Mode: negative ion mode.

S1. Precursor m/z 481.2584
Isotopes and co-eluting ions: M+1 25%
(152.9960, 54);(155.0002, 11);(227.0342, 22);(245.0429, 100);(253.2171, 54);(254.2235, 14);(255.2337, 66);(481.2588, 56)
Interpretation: Level 3: LPG 16:1 | C22H43O9P | [M-H]-. Observed at 7.0 min.
Fragment ions: 152.9960 C3H6O5P-; 245.0429 C6H14O8P-; 253.2171 C16H29O2-; 255.2337 C16H31O2-; 481.2588 precursor

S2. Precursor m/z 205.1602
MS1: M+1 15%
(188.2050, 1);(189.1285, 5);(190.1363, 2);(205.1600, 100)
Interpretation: Ion C14H21O-, likely [M-H]- of C14H22O; structure open. Observed at 8.3 min.
Fragment ions: 189.1285 C13H17O- loss of CH4; 190.1363 C13H18O-•; 205.1600 precursor
Candidates for C14H22O [M-H]-, with the chance of each: 2,4-di-tert-Butylphenol, CC(C)(C)c1ccc(O)c(C(C)(C)C)c1: 48%; 2,6-Di-tert-butylphenol, CC(C)(C)c1cccc(C(C)(C)C)c1O: 24%; 2,5-Di-tert-butylphenol, CC(C)(C)c1ccc(C(C)(C)C)c(O)c1: 12%; none of these: 16%

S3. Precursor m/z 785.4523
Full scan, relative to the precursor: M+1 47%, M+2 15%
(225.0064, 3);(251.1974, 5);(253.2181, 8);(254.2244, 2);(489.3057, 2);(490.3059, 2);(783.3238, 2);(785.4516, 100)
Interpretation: Lipid: SQDG 32:4 (C41H70O12S, [M-H]-). Observed at 8.9 min.
Fragment ions: 253.2181 C16H29O2-; 785.4516 precursor

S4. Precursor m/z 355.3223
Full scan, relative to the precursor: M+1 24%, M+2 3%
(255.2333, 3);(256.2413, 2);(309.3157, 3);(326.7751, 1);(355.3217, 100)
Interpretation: The ion is C22H43O3-. Observed at 9.1 min.
Fragment ions: 255.2333 C16H31O2- loss of C6H12O; 309.3157 C21H41O- loss of CH2O2; 355.3217 precursor

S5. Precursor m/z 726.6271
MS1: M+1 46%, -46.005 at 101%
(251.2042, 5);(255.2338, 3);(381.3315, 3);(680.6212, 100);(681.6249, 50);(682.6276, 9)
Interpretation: The ion is C43H84NO7-. Observed at 11.2 min.
Fragment ions: 680.6212 C42H82NO5- loss of CH2O2

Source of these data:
Sample origin: Asparagopsis taxiformis
Mass spectrometer: Bruker timsTOF
Study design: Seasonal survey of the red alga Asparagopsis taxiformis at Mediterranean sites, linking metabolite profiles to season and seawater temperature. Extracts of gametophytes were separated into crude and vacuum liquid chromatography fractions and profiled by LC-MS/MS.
Sampling year: 2023
Time: Winter
Material: gametophyte thalli
This injection: temp: 17; sample source: sample
Dataset: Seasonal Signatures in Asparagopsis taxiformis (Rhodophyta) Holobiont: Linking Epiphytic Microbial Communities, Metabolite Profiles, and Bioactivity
